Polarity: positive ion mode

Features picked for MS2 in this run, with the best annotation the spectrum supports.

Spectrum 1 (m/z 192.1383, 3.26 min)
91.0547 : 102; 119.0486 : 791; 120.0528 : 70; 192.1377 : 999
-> Ion formula C12H18NO+; adduct and structure open. Class: Benzene and substituted derivatives. (p = 1.00).
Annotated peaks: m/z 91.0547 C7H7+; m/z 119.0486 C8H7O+ (C4H11N lost); m/z 192.1377 precursor

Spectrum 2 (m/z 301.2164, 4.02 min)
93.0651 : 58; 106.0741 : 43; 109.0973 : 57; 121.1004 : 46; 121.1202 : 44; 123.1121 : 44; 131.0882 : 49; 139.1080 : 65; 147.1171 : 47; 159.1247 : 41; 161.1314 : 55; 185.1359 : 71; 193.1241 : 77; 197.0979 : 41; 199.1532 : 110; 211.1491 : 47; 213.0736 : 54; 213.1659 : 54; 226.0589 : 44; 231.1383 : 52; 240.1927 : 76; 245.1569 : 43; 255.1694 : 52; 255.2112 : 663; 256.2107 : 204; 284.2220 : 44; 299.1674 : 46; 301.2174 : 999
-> Ion formula C20H29O2+; adduct and structure open. (p = 0.96).
Chance of each structure: C=CC1=C2C=CC3C(C)(C(=O)O)CCCC3(C)C2CCC1C as [M+H]+, p=7%; (Ent-7alpha)-7-Hydroxy-8(14),15-pimaradien-19-oic acid, C=CC1(C)C=C2C(O)CC3C(C)(C(=O)O)CCCC3(C)C2CC1 as [M+H-H2O]+, p=5%; something else, p=88%
Annotated peaks: m/z 121.1004 C9H13+; m/z 147.1171 C11H15+; m/z 161.1314 C12H17+; m/z 211.1491 C16H19+ (C4H10O2 lost); m/z 231.1383 C15H19O2+ (C5H10 lost); m/z 255.2112 C19H27+ (CH2O2 lost); m/z 301.2174 precursor

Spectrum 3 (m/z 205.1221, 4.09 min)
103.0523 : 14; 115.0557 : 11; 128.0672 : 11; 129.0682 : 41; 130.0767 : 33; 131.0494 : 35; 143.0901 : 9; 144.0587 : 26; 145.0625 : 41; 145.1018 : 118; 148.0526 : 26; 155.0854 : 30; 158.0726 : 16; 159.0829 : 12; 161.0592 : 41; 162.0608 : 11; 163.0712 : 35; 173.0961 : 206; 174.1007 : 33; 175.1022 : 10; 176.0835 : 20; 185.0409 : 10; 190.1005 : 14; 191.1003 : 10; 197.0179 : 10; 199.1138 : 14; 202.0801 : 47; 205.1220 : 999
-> Ion formula C13H17O2+; adduct and structure open. (p = 1.00).
Annotated peaks: m/z 130.0767 C10H10+•; m/z 131.0494 C9H7O+ (C4H10O lost); m/z 145.1018 C11H13+ (C2H4O2 lost); m/z 148.0526 C9H8O2+•; m/z 155.0854 C12H11+ (CH6O2 lost); m/z 161.0592 C10H9O2+ (C3H8 lost); m/z 173.0961 C12H13O+ (CH4O lost); m/z 205.1220 precursor

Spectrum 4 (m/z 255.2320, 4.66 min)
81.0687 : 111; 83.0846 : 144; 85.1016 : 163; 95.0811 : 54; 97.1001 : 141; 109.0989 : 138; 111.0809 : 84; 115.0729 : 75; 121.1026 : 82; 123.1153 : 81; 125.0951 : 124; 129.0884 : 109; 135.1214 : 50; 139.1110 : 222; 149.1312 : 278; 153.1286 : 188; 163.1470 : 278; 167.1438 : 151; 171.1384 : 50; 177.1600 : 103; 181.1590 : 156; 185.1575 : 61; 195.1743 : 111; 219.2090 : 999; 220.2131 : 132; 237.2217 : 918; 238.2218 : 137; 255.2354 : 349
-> Ion formula C16H31O2+; adduct and structure open. (p = 1.00).
Annotated peaks: m/z 81.0687 C6H9+; m/z 83.0846 C6H11+; m/z 85.1016 C6H13+; m/z 97.1001 C7H13+; m/z 111.0809 C7H11O+; m/z 125.0951 C8H13O+; m/z 139.1110 C9H15O+; m/z 167.1438 C11H19O+ (C5H12O lost); m/z 171.1384 C10H19O2+ (C6H12 lost); m/z 181.1590 C12H21O+ (C4H10O lost); m/z 195.1743 C13H23O+ (C3H8O lost); m/z 219.2090 C16H27+ (2 H2O lost); m/z 237.2217 C16H29O+ (H2O lost)

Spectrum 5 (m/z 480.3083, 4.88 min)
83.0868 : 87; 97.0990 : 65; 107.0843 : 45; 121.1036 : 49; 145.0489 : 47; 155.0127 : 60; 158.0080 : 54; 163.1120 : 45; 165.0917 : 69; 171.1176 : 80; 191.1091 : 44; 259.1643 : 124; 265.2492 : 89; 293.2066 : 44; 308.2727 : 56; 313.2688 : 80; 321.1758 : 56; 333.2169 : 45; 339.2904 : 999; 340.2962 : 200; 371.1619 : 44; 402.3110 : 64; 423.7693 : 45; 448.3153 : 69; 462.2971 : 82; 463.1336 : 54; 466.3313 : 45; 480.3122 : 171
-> [M+H]+ of LPE 18:1, C23H46NO7P (rule-based lipid annotation). Double-bond position and branching are not determined.
Annotated peaks: m/z 107.0843 C8H11+; m/z 145.0489 C6H9O4+; m/z 163.1120 C11H15O+; m/z 165.0917 C10H13O2+; m/z 171.1176 C13H15+; m/z 333.2169 C17H34O4P+; m/z 339.2904 C21H39O3+; m/z 402.3110 C22H45NO3P+ (CH2O4 lost); m/z 462.2971 C23H45NO6P+ (H2O lost); m/z 480.3122 precursor

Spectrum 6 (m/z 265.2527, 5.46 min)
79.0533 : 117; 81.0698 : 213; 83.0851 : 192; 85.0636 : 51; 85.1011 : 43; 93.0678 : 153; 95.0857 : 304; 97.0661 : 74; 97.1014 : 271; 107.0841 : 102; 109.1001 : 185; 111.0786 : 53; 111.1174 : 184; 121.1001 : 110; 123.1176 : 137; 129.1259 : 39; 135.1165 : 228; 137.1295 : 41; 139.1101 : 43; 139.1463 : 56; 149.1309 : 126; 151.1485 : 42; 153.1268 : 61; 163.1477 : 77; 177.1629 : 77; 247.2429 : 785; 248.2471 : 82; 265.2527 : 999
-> Ion formula C18H33O+; adduct and structure open. Class: Fatty Acyls. (p = 1.00).
Annotated peaks: m/z 79.0533 C6H7+; m/z 81.0698 C6H9+; m/z 83.0851 C6H11+; m/z 85.0636 C5H9O+; m/z 85.1011 C6H13+; m/z 95.0857 C7H11+; m/z 97.1014 C7H13+; m/z 109.1001 C8H13+; m/z 111.1174 C8H15+; m/z 121.1001 C9H13+; m/z 123.1176 C9H15+; m/z 135.1165 C10H15+; m/z 151.1485 C11H19+; m/z 153.1268 C10H17O+; m/z 163.1477 C12H19+; m/z 177.1629 C13H21+ (C5H12O lost); m/z 247.2429 C18H31+ (H2O lost); m/z 265.2527 precursor

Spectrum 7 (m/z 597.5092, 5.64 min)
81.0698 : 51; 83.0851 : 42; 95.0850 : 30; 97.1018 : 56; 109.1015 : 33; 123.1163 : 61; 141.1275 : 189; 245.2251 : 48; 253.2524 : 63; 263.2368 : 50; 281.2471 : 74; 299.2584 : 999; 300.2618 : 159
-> Ion formula C36H69O6+; adduct and structure open. Class: Fatty Acyls. (p = 1.00).
Annotated peaks: m/z 81.0698 C6H9+; m/z 83.0851 C6H11+; m/z 97.1018 C7H13+; m/z 123.1163 C9H15+; m/z 141.1275 C9H17O+; m/z 245.2251 C18H29+; m/z 253.2524 C17H33O+; m/z 263.2368 C18H31O+; m/z 281.2471 C18H33O2+; m/z 299.2584 C18H35O3+

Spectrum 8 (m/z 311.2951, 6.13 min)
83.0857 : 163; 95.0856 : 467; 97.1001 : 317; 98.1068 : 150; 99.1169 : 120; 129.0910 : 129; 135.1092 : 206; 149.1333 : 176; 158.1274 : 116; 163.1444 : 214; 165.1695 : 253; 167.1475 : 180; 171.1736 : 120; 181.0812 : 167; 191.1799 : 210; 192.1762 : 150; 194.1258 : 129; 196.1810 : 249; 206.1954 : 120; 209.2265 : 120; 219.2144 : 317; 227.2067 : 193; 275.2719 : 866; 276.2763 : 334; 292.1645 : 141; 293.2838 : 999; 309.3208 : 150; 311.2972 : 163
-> Ion formula C20H39O2+; adduct and structure open. (p = 0.99).
Annotated peaks: m/z 83.0857 C6H11+; m/z 95.0856 C7H11+; m/z 97.1001 C7H13+; m/z 99.1169 C7H15+; m/z 129.0910 C7H13O2+; m/z 149.1333 C11H17+; m/z 171.1736 C11H23O+; m/z 209.2265 C15H29+; m/z 275.2719 C20H35+ (2 H2O lost); m/z 293.2838 C20H37O+ (H2O lost); m/z 311.2972 precursor

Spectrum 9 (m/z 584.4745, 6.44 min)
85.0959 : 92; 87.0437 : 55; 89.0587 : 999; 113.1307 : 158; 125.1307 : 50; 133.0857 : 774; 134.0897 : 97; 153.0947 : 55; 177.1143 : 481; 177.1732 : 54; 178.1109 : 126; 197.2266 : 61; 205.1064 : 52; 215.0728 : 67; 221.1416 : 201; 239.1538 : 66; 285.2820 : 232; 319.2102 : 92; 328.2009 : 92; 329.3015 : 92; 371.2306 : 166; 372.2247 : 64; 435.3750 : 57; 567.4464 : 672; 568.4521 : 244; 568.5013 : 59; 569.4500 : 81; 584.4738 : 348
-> Ion formula C30H66NO9+; adduct and structure open. Class: Organooxygen compounds. (p = 0.96).
Annotated peaks: m/z 87.0437 C4H7O2+; m/z 89.0587 C4H9O2+; m/z 133.0857 C6H13O3+; m/z 177.1143 C11H15NO+•; m/z 197.2266 C14H29+; m/z 205.1064 C9H17O5+; m/z 221.1416 C13H19NO2+•; m/z 319.2102 C16H31O6+; m/z 372.2247 C15H34NO9+; m/z 567.4464 C30H63O9+ (NH3 lost); m/z 584.4738 precursor

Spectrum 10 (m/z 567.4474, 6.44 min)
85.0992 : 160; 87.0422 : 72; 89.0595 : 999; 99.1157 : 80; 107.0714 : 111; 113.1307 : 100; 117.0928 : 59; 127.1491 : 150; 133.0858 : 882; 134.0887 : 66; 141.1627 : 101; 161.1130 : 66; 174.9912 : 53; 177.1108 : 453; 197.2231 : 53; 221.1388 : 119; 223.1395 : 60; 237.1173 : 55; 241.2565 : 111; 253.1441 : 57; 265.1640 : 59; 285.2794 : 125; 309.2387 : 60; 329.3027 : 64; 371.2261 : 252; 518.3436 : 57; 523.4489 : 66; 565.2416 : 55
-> Likely formula C30H62O9 ([M+H]+, ion C30H63O9+). Class: Organooxygen compounds. (p = 0.92).
Chance of each structure for C30H62O9 [M+H]+: CCCCCCCCCCCCCCOCCOCCOCCOCCOCCOCCOCCOCCO, p=49%; something else, p=51%
Annotated peaks: m/z 89.0595 C4H9O2+; m/z 99.1157 C7H15+; m/z 133.0858 C6H13O3+; m/z 141.1627 C10H21+; m/z 177.1108 C8H17O4+; m/z 221.1388 C10H21O5+; m/z 253.1441 C14H21O4+; m/z 265.1640 C12H25O6+; m/z 285.2794 C18H37O2+; m/z 329.3027 C20H41O3+; m/z 371.2261 C16H35O9+

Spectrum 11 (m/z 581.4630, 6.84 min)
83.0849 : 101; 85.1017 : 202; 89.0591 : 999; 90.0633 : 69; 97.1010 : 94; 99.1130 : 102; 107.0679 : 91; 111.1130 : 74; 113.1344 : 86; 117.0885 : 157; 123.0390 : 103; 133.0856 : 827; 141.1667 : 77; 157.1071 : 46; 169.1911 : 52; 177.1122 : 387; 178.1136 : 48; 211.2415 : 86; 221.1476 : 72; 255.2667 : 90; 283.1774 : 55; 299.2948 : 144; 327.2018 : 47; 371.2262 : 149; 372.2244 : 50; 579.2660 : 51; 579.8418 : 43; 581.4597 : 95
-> Likely formula C31H64O9 ([M+H]+, ion C31H65O9+). Class: Organooxygen compounds. (p = 0.94).
Chance of each structure for C31H64O9 [M+H]+: CCCCCCCCCCCCCCCOCCOCCOCCOCCOCCOCCOCCOCCO, p=38%; something else, p=62%
Annotated peaks: m/z 83.0849 C6H11+; m/z 85.1017 C6H13+; m/z 97.1010 C7H13+; m/z 211.2415 C15H31+; m/z 255.2667 C17H35O+; m/z 299.2948 C19H39O2+; m/z 327.2018 C14H31O8+; m/z 371.2262 C16H35O9+; m/z 581.4597 precursor

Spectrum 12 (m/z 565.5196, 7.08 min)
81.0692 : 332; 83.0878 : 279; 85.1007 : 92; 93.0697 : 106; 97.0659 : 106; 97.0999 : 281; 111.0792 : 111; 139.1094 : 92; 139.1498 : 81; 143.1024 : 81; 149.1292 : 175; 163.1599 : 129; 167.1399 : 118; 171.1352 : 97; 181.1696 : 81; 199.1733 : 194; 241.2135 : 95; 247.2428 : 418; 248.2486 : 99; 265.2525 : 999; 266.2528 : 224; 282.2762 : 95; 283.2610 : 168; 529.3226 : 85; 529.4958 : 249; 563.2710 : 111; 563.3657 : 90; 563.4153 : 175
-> Ion formula C36H69O4+; adduct and structure open. Class: Fatty Acyls. (p = 0.98).
Annotated peaks: m/z 81.0692 C6H9+; m/z 85.1007 C6H13+; m/z 93.0697 C7H9+; m/z 111.0792 C7H11O+; m/z 247.2428 C18H31+; m/z 265.2525 C18H33O+; m/z 283.2610 C18H35O2+; m/z 529.4958 C36H65O2+ (2 H2O lost)
